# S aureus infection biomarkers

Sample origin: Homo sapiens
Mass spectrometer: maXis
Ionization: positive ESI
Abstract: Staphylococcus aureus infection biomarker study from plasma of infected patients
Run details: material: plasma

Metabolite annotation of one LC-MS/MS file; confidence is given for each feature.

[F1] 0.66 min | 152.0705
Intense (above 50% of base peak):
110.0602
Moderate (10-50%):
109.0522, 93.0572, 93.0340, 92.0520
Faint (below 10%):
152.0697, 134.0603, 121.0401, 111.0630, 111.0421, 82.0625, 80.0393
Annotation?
Acetaminophen, CC(=O)Nc1ccc(O)cc1; C8H9NO2, [M+H]+. No standard was run. Confidence 0.95.
Peak assignments: 93.0340 C6H5O+ (piece *c1ccc(O)cc1); 110.0602 C6H8NO+ (loss of C2H2O); 134.0603 C8H8NO+ (loss of H2O); 152.0697 precursor
Possible structures for C8H9NO2 [M+H]+ (probability): Acetaminophen, CC(=O)Nc1ccc(O)cc1 (0.95); none of these (0.05)

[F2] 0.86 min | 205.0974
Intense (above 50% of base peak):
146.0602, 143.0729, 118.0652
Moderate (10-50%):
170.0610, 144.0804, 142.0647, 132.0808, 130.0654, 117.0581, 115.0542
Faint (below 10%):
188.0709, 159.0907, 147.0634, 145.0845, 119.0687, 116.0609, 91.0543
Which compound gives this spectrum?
[M+H]+ of Tryptophan (C11H12N2O2); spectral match. NC(Cc1c[nH]c2ccccc12)C(=O)O.
Peak assignments: 91.0543 C7H7+; 115.0542 C9H7+ (loss of C2H6N2O2); 118.0652 C8H8N+ (piece *c1c[nH]c2ccccc12); 130.0654 C9H8N+ indolylmethyl (quinolinium); 132.0808 C9H10N+ (piece *Cc1c[nH]c2ccccc12); 142.0647 C10H8N+ (loss of CH5NO2); 144.0804 C10H10N+ (loss of CH3NO2); 146.0602 C9H8NO+ (loss of C2H5NO); 159.0907 C10H11N2+ tryptophan immonium; 170.0610 C11H8NO+ (loss of H2O + NH3); 188.0709 C11H10NO2+ (loss of NH3)

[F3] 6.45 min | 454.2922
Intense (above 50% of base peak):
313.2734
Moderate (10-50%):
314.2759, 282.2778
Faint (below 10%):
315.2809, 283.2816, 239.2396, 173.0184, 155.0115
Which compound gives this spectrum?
lysophosphatidylethanolamine; LPE 16:0; C21H44NO7P; [M+H]+.
Peak assignments: 155.0115 C3H8O5P+; 282.2778 C18H36NO+; 313.2734 C19H37O3+

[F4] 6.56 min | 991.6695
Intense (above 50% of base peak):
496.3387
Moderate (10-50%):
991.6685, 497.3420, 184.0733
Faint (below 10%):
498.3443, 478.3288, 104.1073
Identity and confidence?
The ion is C48H101N2O14P2+. Confidence 0.98.
Peak assignments: 104.1073 C5H14NO+; 184.0733 C5H15NO4P+; 991.6685 precursor

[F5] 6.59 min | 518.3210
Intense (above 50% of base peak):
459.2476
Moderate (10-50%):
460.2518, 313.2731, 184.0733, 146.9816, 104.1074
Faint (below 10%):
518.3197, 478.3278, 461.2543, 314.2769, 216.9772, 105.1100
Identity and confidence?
C24H50NO7P, [M+Na]+: LPC 16:0 or an isomer (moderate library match).
Peak assignments: 104.1074 C5H14NO+; 146.9816 C2H5NaO4P+; 313.2731 C19H37O3+; 459.2476 C21H41NaO7P+ (loss of C3H9N); 518.3197 precursor

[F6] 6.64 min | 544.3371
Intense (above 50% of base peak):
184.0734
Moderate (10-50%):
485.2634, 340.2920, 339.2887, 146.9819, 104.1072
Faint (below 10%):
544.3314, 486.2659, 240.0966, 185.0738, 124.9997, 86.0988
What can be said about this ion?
The ion is C26H52NNaO7P+. Confidence 0.95.
Peak assignments: 104.1072 C5H14NO+; 146.9819 C2H5NaO4P+; 485.2634 C23H43NaO7P+ (loss of C3H9N)

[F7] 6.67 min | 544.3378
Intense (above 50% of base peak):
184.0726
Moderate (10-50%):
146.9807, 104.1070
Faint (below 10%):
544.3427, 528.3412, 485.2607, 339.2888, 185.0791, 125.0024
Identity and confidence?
The ion is C26H52NNaO7P+. Likely class: Glycerophospholipids. Confidence 0.95.
Peak assignments: 104.1070 C5H14NO+; 146.9807 C2H5NaO4P+; 485.2607 C23H43NaO7P+ (loss of C3H9N); 544.3427 precursor

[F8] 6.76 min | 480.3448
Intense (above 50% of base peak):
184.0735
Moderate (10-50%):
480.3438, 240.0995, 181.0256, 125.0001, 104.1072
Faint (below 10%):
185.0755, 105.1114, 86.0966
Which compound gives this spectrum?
The ion is C24H51NO6P+. Likely class: Glycerophospholipids. Confidence 1.00.
Peak assignments: 86.0966 C5H12N+; 104.1072 C5H14NO+; 125.0001 C2H6O4P+; 181.0256 C5H10O5P+; 184.0735 C5H15NO4P+; 240.0995 C8H19NO5P+; 480.3438 precursor

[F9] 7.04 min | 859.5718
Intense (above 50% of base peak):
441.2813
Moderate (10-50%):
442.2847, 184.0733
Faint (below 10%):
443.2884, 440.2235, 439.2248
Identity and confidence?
Not annotated.

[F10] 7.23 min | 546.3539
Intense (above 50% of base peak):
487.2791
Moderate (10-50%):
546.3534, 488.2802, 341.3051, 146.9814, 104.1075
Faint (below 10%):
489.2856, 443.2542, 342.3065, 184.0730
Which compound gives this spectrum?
[M+Na]+ of LPC 18:0, C26H54NO7P; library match, given at the level the spectrum supports. Branching and the place of the chain on the backbone are not determined.
Peak assignments: 104.1075 C5H14NO+; 146.9814 C2H5NaO4P+; 341.3051 C21H41O3+; 443.2542 C21H41NaO6P+; 487.2791 C23H45NaO7P+ (loss of C3H9N); 546.3534 precursor

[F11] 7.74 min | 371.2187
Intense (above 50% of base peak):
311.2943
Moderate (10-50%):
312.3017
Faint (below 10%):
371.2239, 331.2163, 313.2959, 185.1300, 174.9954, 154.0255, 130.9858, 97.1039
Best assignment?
No confident match or formula.

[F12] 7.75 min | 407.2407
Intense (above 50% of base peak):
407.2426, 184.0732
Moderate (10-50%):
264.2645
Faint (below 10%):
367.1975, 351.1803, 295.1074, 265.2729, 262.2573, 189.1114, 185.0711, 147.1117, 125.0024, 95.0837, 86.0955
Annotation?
No confident match or formula.

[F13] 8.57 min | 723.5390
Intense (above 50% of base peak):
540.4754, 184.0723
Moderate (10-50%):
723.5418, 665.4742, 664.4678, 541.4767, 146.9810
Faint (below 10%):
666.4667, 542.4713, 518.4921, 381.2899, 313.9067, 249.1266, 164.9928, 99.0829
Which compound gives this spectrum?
Likely formula C39H77N2O6P ([M+Na]+, ion C39H77N2NaO6P+). Confidence 0.97.
Peak assignments: 664.4678 C36H68NNaO6P+ (loss of C3H9N); 723.5418 precursor

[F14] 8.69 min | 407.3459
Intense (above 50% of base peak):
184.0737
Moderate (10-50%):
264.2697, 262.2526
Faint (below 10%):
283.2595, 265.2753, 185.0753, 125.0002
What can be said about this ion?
No annotation.

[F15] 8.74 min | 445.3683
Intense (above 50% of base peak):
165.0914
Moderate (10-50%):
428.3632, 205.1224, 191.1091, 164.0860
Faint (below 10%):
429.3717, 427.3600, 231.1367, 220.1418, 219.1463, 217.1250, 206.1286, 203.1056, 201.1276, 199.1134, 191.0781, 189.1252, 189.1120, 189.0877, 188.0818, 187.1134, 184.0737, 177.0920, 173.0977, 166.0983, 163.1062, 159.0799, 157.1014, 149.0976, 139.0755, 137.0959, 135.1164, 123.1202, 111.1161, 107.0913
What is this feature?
The ion is C29H49O3+. Confidence 1.00.
Peak assignments: 137.0959 C9H13O+; 159.0799 C11H11O+; 165.0914 C10H13O2+; 177.0920 C11H13O2+; 203.1056 C13H15O2+; 205.1224 C13H17O2+; 231.1367 C15H19O2+; 427.3600 C29H47O2+ (loss of H2O)

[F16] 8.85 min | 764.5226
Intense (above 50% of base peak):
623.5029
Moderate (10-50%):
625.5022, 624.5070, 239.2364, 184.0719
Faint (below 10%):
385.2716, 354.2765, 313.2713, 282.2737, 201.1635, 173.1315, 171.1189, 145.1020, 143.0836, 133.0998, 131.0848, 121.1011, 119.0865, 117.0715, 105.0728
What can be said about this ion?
The ion is C43H75NO8P+. Confidence 0.99.
Peak assignments: 121.1011 C9H13+; 131.0848 C10H11+; 145.1020 C11H13+; 173.1315 C13H17+; 239.2364 C16H31O+; 354.2765 C17H41NO4P+; 623.5029 C41H67O4+

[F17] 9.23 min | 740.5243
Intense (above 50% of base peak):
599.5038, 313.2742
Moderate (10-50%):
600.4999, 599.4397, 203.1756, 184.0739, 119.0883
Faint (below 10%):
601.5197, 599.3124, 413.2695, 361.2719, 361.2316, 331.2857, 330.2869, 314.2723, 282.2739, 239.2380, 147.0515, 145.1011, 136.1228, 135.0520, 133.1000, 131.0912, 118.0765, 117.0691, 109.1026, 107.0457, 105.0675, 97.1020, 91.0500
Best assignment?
The ion is C41H75NO8P+. Likely class: Glycerophospholipids. Confidence 1.00.
Peak assignments: 97.1020 C7H13+; 117.0691 C9H9+; 145.1011 C11H13+; 184.0739 C5H15NO4P+; 239.2380 C16H31O+; 313.2742 C19H37O3+; 331.2857 C19H39O4+; 361.2719 C23H37O3+; 599.5038 C39H67O4+; 600.4999 C38H66NO4+; 601.5197 C39H69O4+

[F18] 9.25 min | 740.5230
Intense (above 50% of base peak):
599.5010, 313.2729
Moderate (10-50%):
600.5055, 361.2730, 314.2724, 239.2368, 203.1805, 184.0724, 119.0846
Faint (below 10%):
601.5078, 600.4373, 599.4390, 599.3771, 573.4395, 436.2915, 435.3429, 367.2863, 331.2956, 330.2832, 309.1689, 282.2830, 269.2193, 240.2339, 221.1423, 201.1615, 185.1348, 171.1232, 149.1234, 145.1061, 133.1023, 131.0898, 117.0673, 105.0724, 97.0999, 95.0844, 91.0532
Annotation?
The ion is C41H75NO8P+. Confidence 1.00.
Peak assignments: 95.0844 C7H11+; 119.0846 C9H11+; 133.1023 C10H13+; 184.0724 C5H15NO4P+; 203.1805 C15H23+; 239.2368 C16H31O+; 240.2339 C15H30NO+; 313.2729 C19H37O3+; 361.2730 C23H37O3+; 367.2863 C22H39O4+; 599.5010 C39H67O4+
